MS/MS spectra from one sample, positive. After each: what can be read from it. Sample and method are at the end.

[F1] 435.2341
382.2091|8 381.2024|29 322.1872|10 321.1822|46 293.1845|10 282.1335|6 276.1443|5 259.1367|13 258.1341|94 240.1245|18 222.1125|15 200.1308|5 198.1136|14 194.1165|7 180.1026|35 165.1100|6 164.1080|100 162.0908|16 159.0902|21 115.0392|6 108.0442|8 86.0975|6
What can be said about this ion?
C19H35N2O9+; most likely C19H34N2O9 as [M+H]+. No structure assigned. (p = 0.91). Observed at 177 s.
Assigned peaks: 86.0975: C5H12N+; 108.0442: C6H6NO+; 115.0392: C5H7O3+; 162.0908: C10H12NO+; 164.1080: C10H14NO+; 180.1026: C10H14NO2+; 198.1136: C10H16NO3+; 200.1308: C10H18NO3+; 222.1125: C12H16NO3+; 240.1245: C12H18NO4+ loss of C7H17NO5; 258.1341: C12H20NO5+ loss of C7H15NO4; 276.1443: C12H22NO6+ loss of C7H13NO3; 321.1822: C17H25N2O4+ loss of C2H10O5; 381.2024: C19H29N2O6+ loss of 3 H2O; 382.2091: C16H32NO9+ loss of C3H3N

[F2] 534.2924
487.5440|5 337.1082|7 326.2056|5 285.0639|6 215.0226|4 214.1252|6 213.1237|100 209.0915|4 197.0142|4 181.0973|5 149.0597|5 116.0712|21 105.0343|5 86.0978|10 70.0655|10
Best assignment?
C26H40N5O7+; most likely C26H39N5O7 as [M+H]+. No structure assigned. (p = 0.94). Observed at 192 s.
Assigned peaks: 70.0655: C4H8N+; 86.0978: C5H12N+; 105.0343: C7H5O+; 116.0712: C5H10NO2+; 149.0597: C9H9O2+; 181.0973: C9H13N2O2+; 213.1237: C10H17N2O3+; 285.0639: C13H9N4O4+; 337.1082: C15H17N2O7+ loss of C11H23N3

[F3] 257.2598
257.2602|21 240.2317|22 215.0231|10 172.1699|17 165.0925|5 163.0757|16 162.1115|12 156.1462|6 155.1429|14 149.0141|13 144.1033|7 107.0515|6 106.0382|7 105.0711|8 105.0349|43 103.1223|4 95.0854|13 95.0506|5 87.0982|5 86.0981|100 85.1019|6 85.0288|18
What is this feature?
C15H33N2O+; most likely C15H32N2O as [M+H]+. No structure assigned. (p = 0.98). Observed at 279 s.
Assigned peaks: 85.1019: C6H13+ loss of C9H20N2O; 86.0981: C5H12N+ loss of C10H21NO; 95.0506: C6H7O+ loss of C9H26N2; 95.0854: C7H11+ loss of C8H22N2O; 103.1223: C5H15N2+ loss of C10H18O; 105.0711: C8H9+ loss of C7H24N2O; 155.1429: C10H19O+ loss of C5H14N2; 172.1699: C10H22NO+ loss of C5H11N; 240.2317: C15H30NO+ loss of NH3; 257.2602: C15H33N2O+ (precursor)
Possible structures for C15H32N2O [M+H]+ (probability): N-(5-aminopentyl)decanamide, CCCCCCCCCC(=O)NCCCCCN (in silico): 0.13; other: 0.87

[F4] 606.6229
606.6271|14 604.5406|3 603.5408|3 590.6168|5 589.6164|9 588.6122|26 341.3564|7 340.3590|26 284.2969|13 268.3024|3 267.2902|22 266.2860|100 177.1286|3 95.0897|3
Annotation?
C40H80NO2+; most likely C40H79NO2 as [M+H]+. No structure assigned. (p = 0.88). Observed at 598 s.
Assigned peaks: 266.2860: C18H36N+; 284.2969: C18H38NO+; 340.3590: C22H46NO+; 588.6122: C40H78NO+ loss of H2O; 606.6271: C40H80NO2+ (precursor)
Possible structures for C40H79NO2 [M+H]+ (probability): N-[(E,2S,3R)-3-hydroxyoctadec-4-en-2-yl]docosanamide, CCCCCCCCCCCCCC=CC(O)C(C)NC(=O)CCCCCCCCCCCCCCCCCCCCC: 0.30; other: 0.70

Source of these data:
Organism: Homo sapiens
Mass spectrometer: maXis
Study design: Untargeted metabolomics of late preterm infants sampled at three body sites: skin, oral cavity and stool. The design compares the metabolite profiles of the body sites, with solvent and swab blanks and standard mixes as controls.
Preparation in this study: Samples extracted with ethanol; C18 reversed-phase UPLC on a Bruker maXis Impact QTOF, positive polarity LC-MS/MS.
Material: feces
Method: C18 RP-UPLC maXis Impact positive mode
Clinical group: healthy late preterm infant
